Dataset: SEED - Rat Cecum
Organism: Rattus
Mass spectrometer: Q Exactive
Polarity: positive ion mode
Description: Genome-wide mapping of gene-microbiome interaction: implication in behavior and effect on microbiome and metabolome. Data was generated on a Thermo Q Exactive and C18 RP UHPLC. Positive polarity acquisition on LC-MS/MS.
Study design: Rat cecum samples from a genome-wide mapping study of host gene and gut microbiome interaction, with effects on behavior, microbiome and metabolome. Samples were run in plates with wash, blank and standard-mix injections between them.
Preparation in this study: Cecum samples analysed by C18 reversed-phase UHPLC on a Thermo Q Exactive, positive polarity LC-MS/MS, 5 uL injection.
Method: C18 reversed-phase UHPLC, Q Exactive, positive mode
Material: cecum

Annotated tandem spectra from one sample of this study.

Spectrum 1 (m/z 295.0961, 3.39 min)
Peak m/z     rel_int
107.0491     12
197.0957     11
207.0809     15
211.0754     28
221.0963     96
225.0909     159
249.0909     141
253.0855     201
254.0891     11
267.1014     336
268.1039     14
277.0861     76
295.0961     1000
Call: Ion formula C18H15O4+; adduct and structure open.
Assigned peaks: m/z 207.0809 C15H11O+ (C3H4O3 lost); m/z 211.0754 C14H11O2+ (C4H4O2 lost); m/z 221.0963 C16H13O+ (C2H2O3 lost); m/z 225.0909 C15H13O2+ (C3H2O2 lost); m/z 249.0909 C17H13O2+ (CH2O2 lost); m/z 253.0855 C16H13O3+ (C2H2O lost); m/z 267.1014 C17H15O3+ (CO lost); m/z 277.0861 C18H13O3+ (H2O lost); m/z 295.0961 C18H15O4+ (precursor)

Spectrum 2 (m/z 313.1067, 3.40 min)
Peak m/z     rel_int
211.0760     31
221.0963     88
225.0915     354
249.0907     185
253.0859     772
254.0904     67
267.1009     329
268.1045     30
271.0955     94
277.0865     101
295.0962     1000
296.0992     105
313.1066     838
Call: Ion C18H17O5+, likely [M+H]+ of C18H16O5; structure open.
Assigned peaks: m/z 221.0963 C16H13O+ (C2H4O4 lost); m/z 225.0915 C15H13O2+ (C3H4O3 lost); m/z 249.0907 C17H13O2+ (CH2O2 + H2O lost); m/z 253.0859 C16H13O3+ (C2H4O2 lost); m/z 267.1009 C17H15O3+ (CH2O2 lost); m/z 271.0955 C16H15O4+ (C2H2O lost); m/z 277.0865 C18H13O3+ (2 H2O lost); m/z 295.0962 C18H15O4+ (H2O lost); m/z 313.1066 C18H17O5+ (precursor)

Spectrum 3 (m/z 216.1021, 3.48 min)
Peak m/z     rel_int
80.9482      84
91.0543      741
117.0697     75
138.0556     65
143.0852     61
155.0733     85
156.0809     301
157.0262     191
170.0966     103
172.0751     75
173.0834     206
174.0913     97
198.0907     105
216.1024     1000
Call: Ion formula C13H14NO2+; adduct and structure open.
Assigned peaks: m/z 91.0543 C7H7+ (C6H7NO2 lost); m/z 117.0697 C9H9+ (C4H5NO2 lost); m/z 138.0556 C7H8NO2+ (C6H6 lost); m/z 143.0852 C11H11+ (C2H3NO2 lost); m/z 155.0733 C11H9N+•; m/z 156.0809 C11H10N+ (C2H4O2 lost); m/z 170.0966 C12H12N+ (CH2O2 lost); m/z 172.0751 C11H10NO+ (C2H4O lost); m/z 173.0834 C11H11NO+•; m/z 174.0913 C11H12NO+ (C2H2O lost); m/z 198.0907 C13H12NO+ (H2O lost); m/z 216.1024 C13H14NO2+ (precursor)

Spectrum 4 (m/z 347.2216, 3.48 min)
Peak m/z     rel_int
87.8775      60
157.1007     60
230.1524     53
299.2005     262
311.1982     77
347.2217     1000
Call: Ion formula C21H31O4+; adduct and structure open.
Possible structures for C21H30O4 [M+H]+ (probability): 19-Hydroxydeoxycorticosterone, CC12CCC3C(CCC4=CC(=O)CCC43CO)C1CCC2C(=O)CO: 0.15; Corticosterone, CC12CCC(=O)C=C1CCC1C2C(O)CC2(C)C(C(=O)CO)CCC12: 0.15; CC12OCC34C(O)CC5C(CC=C6CC(O)CCC65C)C3(CCC14)O2: 0.09; something else: 0.61
Assigned peaks: m/z 157.1007 C12H13+ (C9H18O4 lost); m/z 299.2005 C20H27O2+ (CH4O2 lost); m/z 347.2217 C21H31O4+ (precursor)

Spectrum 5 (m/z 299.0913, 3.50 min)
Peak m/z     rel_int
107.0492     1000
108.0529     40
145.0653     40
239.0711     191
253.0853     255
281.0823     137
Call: Ion formula C17H15O5+; adduct and structure open.
Assigned peaks: m/z 107.0492 C7H7O+ (C10H8O4 lost); m/z 239.0711 C15H11O3+ (C2H4O2 lost); m/z 253.0853 C16H13O3+ (CH2O2 lost)

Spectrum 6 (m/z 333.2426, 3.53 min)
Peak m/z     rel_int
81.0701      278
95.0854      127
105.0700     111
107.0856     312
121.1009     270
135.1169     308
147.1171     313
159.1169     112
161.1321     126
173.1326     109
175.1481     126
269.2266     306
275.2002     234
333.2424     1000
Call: Ion formula C21H33O3+; adduct and structure open.
Assigned peaks: m/z 81.0701 C6H9+; m/z 95.0854 C7H11+; m/z 105.0700 C8H9+; m/z 107.0856 C8H11+; m/z 121.1009 C9H13+; m/z 135.1169 C10H15+ (C11H18O3 lost); m/z 147.1171 C11H15+ (C10H18O3 lost); m/z 159.1169 C12H15+ (C9H18O3 lost); m/z 161.1321 C12H17+ (C9H16O3 lost); m/z 173.1326 C13H17+ (C8H16O3 lost); m/z 175.1481 C13H19+ (C8H14O3 lost); m/z 269.2266 C20H29+ (CH2O2 + H2O lost); m/z 275.2002 C18H27O2+ (C3H6O lost); m/z 333.2424 C21H33O3+ (precursor)

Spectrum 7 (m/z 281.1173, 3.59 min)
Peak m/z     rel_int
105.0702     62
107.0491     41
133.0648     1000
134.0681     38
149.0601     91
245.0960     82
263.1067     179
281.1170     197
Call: Ion formula C18H17O3+; adduct and structure open. Likely class: Furanoid lignans.
Assigned peaks: m/z 105.0702 C8H9+ (C10H8O3 lost); m/z 107.0491 C7H7O+ (C11H10O2 lost); m/z 133.0648 C9H9O+ (C9H8O2 lost); m/z 149.0601 C9H9O2+ (C9H8O lost); m/z 245.0960 C18H13O+ (2 H2O lost); m/z 263.1067 C18H15O2+ (H2O lost); m/z 281.1170 C18H17O3+ (precursor)

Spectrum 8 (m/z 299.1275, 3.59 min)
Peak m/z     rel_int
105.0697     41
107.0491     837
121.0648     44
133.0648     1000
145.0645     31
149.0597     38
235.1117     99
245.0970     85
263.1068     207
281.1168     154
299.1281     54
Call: Level 2: Enterolactone | C18H18O4 | [M+H]+ | O=C1OCC(Cc2cccc(O)c2)C1Cc1cccc(O)c1.
Assigned peaks: m/z 105.0697 C8H9+ (C10H10O4 lost); m/z 107.0491 C7H7O+ (piece *Cc1cccc(O)c1); m/z 121.0648 C8H9O+ (C10H10O3 lost); m/z 133.0648 C9H9O+ (C9H10O3 lost); m/z 145.0645 C10H9O+ (C8H10O3 lost); m/z 149.0597 C9H9O2+ (C9H10O2 lost); m/z 235.1117 C17H15O+ (CH2O2 + H2O lost); m/z 245.0970 C18H13O+ (3 H2O lost); m/z 263.1068 C18H15O2+ (2 H2O lost); m/z 281.1168 C18H17O3+ (H2O lost); m/z 299.1281 C18H19O4+ (precursor)
